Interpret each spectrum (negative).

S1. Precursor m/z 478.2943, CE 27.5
strong (>30%): 281.2487 [C18H33O2-] 478.2943 [C23H45NO7P- precursor]
medium (5-30%): 78.9592 [O3P-] 140.0121 [C2H7NO4P-] 196.0382 [C5H11NO5P-] 282.2521
Lipid: LPE 18:1 (C23H46NO7P, [M-H]-).

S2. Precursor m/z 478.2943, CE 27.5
strong (>30%): 281.2487 [C18H33O2-]
medium (5-30%): 282.2521 478.3002 [C23H45NO7P- precursor]
weak (<5%): 78.9592 [O3P-]
lysophosphatidylethanolamine; LPE 18:1; C23H46NO7P; [M-H]-.

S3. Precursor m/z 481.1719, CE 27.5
strong (>30%): 93.0347 [C6H5O-] 173.0458 [C7H9O5-]
medium (5-30%): 67.0190 [C4H3O-] 111.0454 [C6H7O2-] 134.0377 [C8H6O2-•] 137.0247 [C7H5O3-] 155.0353 [C7H7O4-] 178.0274 307.1190 [C16H19O6-] 481.1715 [C23H29O11- precursor]
weak (<5%): 87.0088 [C3H3O3-] 174.0490
Ion C23H29O11-, likely [M-H]- of C23H30O11; structure open. Class: Organooxygen compounds. (p = 0.99).

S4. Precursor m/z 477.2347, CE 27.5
strong (>30%): 57.0345 [C3H5O-] 59.0138 [C2H3O2-] 99.0454 [C5H7O2-] 101.0246 [C4H5O3-] 125.0247 [C6H5O3-] 477.2342 [C22H37O11- precursor]
medium (5-30%): 71.0139 [C3H3O2-] 73.0295 [C3H5O2-] 85.0297 [C4H5O2-] 89.0246 [C3H5O3-] 113.0247 [C5H5O3-] 161.0458 [C6H9O5-] 333.1918 [C16H29O7-] 375.2029 [C18H31O8-]
Ion C22H37O11-, likely [M-H]- of C22H38O11; structure open. Class: Saccharolipids. (p = 0.98).

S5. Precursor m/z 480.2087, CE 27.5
strong (>30%): 61.9883
medium (5-30%): 135.0303 [C4H7O5-] 195.1758 [C13H23O-] 279.1603 [C16H23O4-] 293.1757 [C17H25O4-] 307.1554 [C17H23O5-]
weak (<5%): 251.1652 [C15H23O3-]
Formula only (level 4): ion C20H34NO12-; adduct uncertain.

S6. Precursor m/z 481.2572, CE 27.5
strong (>30%): 78.9591 [O3P-] 152.9961 [C3H6O5P-] 245.0432 [C6H14O8P-] 253.2172 [C16H29O2-] 481.2571 [C22H42O9P- precursor]
medium (5-30%): 171.0066 [C3H8O6P-] 254.2205
weak (<5%): 227.0326 [C6H12O7P-] 246.0468
lysophosphatidylglycerol; LPG 16:1; C22H43O9P; [M-H]-.

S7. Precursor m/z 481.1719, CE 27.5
strong (>30%): 134.0376 [C8H6O2-•] 307.1188 [C16H19O6-]
medium (5-30%): 61.9883 97.0660 [C6H9O-] 135.0462 [C8H7O2-] 173.0458 [C7H9O5-] 177.0195 [C9H5O4-] 178.0273 [C9H6O4-•] 191.0564 [C7H11O6-] 231.1028 [C14H15O3-] 308.1221 481.1720 [C23H29O11- precursor]
weak (<5%): 155.0353 [C7H7O4-] 275.0922 [C15H15O5-]
Composition C23H29O11-; not identified further. (p = 0.99).

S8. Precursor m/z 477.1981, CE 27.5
strong (>30%): 88.9882 [C2HO4-]
medium (5-30%): 59.0138 [C2H3O2-] 60.9931 [CHO3-] 89.0246 [C3H5O3-] 238.0870
weak (<5%): 279.1240 [C15H19O5-]
Composition C21H33O12-; not identified further. (p = 0.95).

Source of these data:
Study organism: Houttuynia cordata
MS platform: Q Exactive
Title: Reference metabolome of Houttuynia cordata, several tissues, redundant spectra removed
